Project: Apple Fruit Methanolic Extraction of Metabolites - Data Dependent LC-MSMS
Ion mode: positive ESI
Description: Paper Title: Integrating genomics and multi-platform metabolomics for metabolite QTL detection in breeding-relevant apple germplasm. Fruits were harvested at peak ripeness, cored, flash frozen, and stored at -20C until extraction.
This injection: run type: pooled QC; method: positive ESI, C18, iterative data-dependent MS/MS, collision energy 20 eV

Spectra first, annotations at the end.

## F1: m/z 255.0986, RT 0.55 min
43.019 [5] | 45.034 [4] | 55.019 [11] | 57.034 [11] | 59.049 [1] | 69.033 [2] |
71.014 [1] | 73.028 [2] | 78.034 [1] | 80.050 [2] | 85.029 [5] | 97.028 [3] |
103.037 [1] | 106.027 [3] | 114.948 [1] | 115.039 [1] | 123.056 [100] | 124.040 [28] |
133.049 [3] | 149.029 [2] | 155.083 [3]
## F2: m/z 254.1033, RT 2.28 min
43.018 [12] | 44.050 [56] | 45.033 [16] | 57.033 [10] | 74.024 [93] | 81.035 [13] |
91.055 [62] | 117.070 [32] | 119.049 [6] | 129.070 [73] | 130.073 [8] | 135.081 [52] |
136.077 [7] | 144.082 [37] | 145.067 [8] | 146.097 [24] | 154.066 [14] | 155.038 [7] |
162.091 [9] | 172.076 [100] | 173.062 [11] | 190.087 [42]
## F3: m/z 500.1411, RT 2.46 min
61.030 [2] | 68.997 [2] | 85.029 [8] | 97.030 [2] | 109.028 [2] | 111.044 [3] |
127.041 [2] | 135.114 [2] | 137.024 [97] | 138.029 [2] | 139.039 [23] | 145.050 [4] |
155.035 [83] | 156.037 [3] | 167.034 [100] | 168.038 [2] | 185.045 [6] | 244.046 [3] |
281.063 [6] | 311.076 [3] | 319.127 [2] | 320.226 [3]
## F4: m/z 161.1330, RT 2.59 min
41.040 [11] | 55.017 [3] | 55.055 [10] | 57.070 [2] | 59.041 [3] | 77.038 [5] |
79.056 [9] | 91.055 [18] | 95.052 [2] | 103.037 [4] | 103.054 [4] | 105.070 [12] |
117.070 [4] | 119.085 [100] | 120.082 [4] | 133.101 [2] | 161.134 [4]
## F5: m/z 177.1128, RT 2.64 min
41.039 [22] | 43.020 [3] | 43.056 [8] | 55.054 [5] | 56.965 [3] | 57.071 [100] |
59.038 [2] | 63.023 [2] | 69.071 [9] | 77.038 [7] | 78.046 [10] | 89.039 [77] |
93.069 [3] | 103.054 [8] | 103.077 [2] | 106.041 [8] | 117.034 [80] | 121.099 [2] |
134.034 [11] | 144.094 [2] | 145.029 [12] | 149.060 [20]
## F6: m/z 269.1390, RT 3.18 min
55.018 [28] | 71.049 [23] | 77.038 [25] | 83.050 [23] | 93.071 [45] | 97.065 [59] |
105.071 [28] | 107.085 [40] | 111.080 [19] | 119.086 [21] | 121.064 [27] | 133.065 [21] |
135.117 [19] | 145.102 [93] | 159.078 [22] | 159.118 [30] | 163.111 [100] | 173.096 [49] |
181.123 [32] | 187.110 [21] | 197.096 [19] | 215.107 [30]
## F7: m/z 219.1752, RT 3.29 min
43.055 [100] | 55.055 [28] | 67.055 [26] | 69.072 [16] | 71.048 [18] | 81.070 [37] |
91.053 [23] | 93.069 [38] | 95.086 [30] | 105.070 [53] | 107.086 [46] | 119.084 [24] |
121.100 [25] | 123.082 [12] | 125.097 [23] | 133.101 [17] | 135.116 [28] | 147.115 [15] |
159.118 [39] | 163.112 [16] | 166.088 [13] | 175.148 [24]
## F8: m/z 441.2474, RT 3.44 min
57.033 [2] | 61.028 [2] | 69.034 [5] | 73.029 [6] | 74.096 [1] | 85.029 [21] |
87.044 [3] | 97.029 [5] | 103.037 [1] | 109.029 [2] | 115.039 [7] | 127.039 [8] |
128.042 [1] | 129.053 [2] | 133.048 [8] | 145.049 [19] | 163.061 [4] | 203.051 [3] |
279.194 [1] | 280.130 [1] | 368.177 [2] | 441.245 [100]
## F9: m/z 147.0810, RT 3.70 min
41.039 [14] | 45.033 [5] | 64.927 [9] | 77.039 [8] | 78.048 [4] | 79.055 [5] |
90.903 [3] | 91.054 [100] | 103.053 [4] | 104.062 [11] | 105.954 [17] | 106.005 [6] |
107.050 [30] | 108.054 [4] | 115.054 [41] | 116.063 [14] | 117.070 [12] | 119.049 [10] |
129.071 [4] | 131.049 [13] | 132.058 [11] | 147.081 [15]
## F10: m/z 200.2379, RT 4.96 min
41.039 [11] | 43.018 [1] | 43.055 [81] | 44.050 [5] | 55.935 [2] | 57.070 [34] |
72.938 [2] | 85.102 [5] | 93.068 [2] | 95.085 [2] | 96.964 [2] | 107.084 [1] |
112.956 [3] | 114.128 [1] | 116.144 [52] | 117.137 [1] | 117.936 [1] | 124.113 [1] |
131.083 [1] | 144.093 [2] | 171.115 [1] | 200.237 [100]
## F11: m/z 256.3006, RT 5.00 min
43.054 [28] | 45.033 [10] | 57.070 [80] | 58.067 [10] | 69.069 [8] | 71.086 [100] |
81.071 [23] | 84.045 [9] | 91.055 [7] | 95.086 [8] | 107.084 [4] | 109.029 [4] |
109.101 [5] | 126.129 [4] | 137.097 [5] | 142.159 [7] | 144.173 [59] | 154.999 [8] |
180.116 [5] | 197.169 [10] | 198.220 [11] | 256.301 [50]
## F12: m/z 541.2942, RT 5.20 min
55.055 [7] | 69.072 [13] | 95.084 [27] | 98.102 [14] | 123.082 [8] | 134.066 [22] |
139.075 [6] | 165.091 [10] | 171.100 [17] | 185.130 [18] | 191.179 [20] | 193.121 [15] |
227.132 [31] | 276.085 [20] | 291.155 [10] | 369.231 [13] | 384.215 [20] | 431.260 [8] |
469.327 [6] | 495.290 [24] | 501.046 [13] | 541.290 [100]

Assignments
F1 (255.0986): Formula C11H15N2O5, ion [M]+. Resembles Nicotinamide riboside (NC(=O)c1ccc[n+](C2OC(CO)C(O)C2O)c1) but not peak for peak; possibly an isomer.
Peak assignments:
  133.049 C5H9O4+
  123.056 C6H7N2O+
  115.039 C5H7O3+
  97.028 C5H5O2+
  85.029 C4H5O2+
  73.028 C3H5O2+
  69.033 C4H5O+
  57.034 C3H5O+
  55.019 C3H3O+
F2 (254.1033): Ion C12H16NO5+, likely [M+H]+ of C12H15NO5; structure open. Estimated probability 0.95.
Peak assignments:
  190.087 C11H12NO2+ (loss of CH2O2 + H2O)
  172.076 C11H10NO+ (loss of CH6O4)
  162.091 C10H12NO+ (loss of C2H4O4)
  154.066 C11H8N+
  146.097 C10H12N+
  144.082 C10H10N+
  135.081 C9H11O+
  129.070 C10H9+
  119.049 C8H7O+
  117.070 C9H9+
  91.055 C7H7+
  74.024 C2H4NO2+
  57.033 C3H5O+
  45.033 C2H5O+
  44.050 C2H6N+
  43.018 C2H3O+
Chance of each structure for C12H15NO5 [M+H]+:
  0.30 4-amino-2-benzyl-2-hydroxypentanedioic acid, NC(CC(O)(Cc1ccccc1)C(=O)O)C(=O)O
  0.04 NC(C(=O)O)C(O)C(Cc1ccccc1)C(=O)O (in silico)
  0.04 3-amino-2-hydroxy-2-(2-phenylethyl)butanedioic acid, NC(C(=O)O)C(O)(CCc1ccccc1)C(=O)O
  0.62 other
F3 (500.1411): Ion C21H26NO13+, likely [M+NH4]+ of C21H22O13; structure open.
Peak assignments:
  185.045 C8H9O5+
  167.034 C8H7O4+
  155.035 C7H7O4+
  145.050 C6H9O4+
  139.039 C7H7O3+
  137.024 C7H5O3+
  85.029 C4H5O2+
Chance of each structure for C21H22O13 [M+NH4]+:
  0.07 O=C(O)Cc1c(O)cc(OC2OC(CO)C(O)C(O)C2O)cc1OC(=O)c1ccc(O)c(O)c1
  0.04 O=C(O)Cc1c(O)cc(O)cc1OC1OC(COC(=O)c2ccc(O)c(O)c2)C(O)C(O)C1O (in silico)
  0.89 other
F4 (161.1330): Composition C12H17+; not identified further. Likely class: Benzene and substituted derivatives.
Peak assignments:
  161.134 C12H17+ precursor
  119.085 C9H11+ (loss of C3H6)
  105.070 C8H9+ (loss of C4H8)
  103.054 C8H7+ (loss of C4H10)
  91.055 C7H7+ (loss of C5H10)
  55.055 C4H7+
Chance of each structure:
  0.37 1-[4-(2-methylpropyl)phenyl]ethan-1-ol, CC(C)Cc1ccc(C(C)O)cc1 as [M+H-H2O]+
  0.03 1-ethenyl-4-(2-methylpropyl)benzene, C=Cc1ccc(CC(C)C)cc1 as [M+H]+
  0.60 other
F5 (177.1128): Ion C8H17O4+, likely [M+H]+ of C8H16O4; structure open.
Peak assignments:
  89.039 C7H5+ (loss of CH12O4)
  78.046 C6H6+•
  77.038 C6H5+
  69.071 C5H9+
  57.071 C4H9+
  55.054 C4H7+
  41.039 C3H5+
Chance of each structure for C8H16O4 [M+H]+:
  0.18 1,3-dihydroxypropan-2-yl 3-methylbutanoate, CC(C)CC(=O)OC(CO)CO
  0.09 1,3-dihydroxypropan-2-yl 2-methylbutanoate, CCC(C)C(=O)OC(CO)CO
  0.04 2,3-dihydroxypropyl 2-methylbutanoate, CCC(C)C(=O)OCC(O)CO
  0.03 3-(3-methylbutyryl)-glycerol, CC(C)CC(=O)OCC(O)CO
  0.66 other
F6 (269.1390): Composition C14H21O5+; not identified further. Estimated probability 1.00.
Peak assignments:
  215.107 C14H15O2+ (loss of 3 H2O)
  197.096 C14H13O+ (loss of H8O4)
  181.123 C11H17O2+ (loss of C3H4O3)
  173.096 C12H13O+ (loss of C2H8O4)
  163.111 C11H15O+
  159.118 C12H15+
  145.102 C11H13+
  135.117 C10H15+
  133.065 C9H9O+
  119.086 C9H11+
  111.080 C7H11O+
  107.085 C8H11+
  105.071 C8H9+
  97.065 C6H9O+
  93.071 C7H9+
  83.050 C5H7O+
  77.038 C6H5+
  71.049 C4H7O+
  55.018 C3H3O+
F7 (219.1752): Composition C15H23O+; not identified further. Estimated probability 1.00.
Peak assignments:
  175.148 C13H19+ (loss of C2H4O)
  163.112 C11H15O+ (loss of C4H8)
  159.118 C12H15+ (loss of C3H8O)
  133.101 C10H13+ (loss of C5H10O)
  107.086 C8H11+
  105.070 C8H9+
  95.086 C7H11+
  93.069 C7H9+
  81.070 C6H9+
  71.048 C4H7O+
  67.055 C5H7+
  55.055 C4H7+
  43.055 C3H7+
F8 (441.2474): Ion C21H38NaO8+, likely [M+Na]+ of C21H38O8; structure open. Estimated probability 0.95.
Peak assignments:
  441.245 C21H38NaO8+ precursor
  279.194 C15H28NaO3+
  163.061 C6H11O5+
  145.049 C6H9O4+
  129.053 C4H10NaO3+
  127.039 C6H7O3+
  115.039 C5H7O3+
  109.029 C6H5O2+
  97.029 C5H5O2+
  87.044 C4H7O2+
  85.029 C4H5O2+
  73.029 C3H5O2+
  69.034 C4H5O+
  61.028 C2H5O2+
  57.033 C3H5O+
F9 (147.0810): Composition C10H11O+; not identified further.
Peak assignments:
  147.081 C10H11O+ precursor
  132.058 C9H8O+•
  131.049 C9H7O+ (loss of CH4)
  119.049 C8H7O+ (loss of C2H4)
  117.070 C9H9+ (loss of CH2O)
  116.063 C9H8+•
  115.054 C9H7+ (loss of CH4O)
  107.050 C7H7O+ (loss of C3H4)
  104.062 C8H8+•
  91.054 C7H7+ (loss of C3H4O)
  79.055 C6H7+ (loss of C4H4O)
  77.039 C6H5+ (loss of C4H6O)
  45.033 C2H5O+
  41.039 C3H5+
F10 (200.2379): Composition C13H30N+; not identified further.
Peak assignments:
  200.237 C13H30N+ precursor
  116.144 C7H18N+ (loss of C6H12)
  85.102 C6H13+
  57.070 C4H9+
  44.050 C2H6N+
  43.055 C3H7+
  41.039 C3H5+
F11 (256.3006): Composition C17H38N+; not identified further.
Peak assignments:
  256.301 C17H38N+ precursor
  142.159 C9H20N+
  71.086 C5H11+
  57.070 C4H9+
  43.054 C3H7+
F12 (541.2942): No confident match or formula.
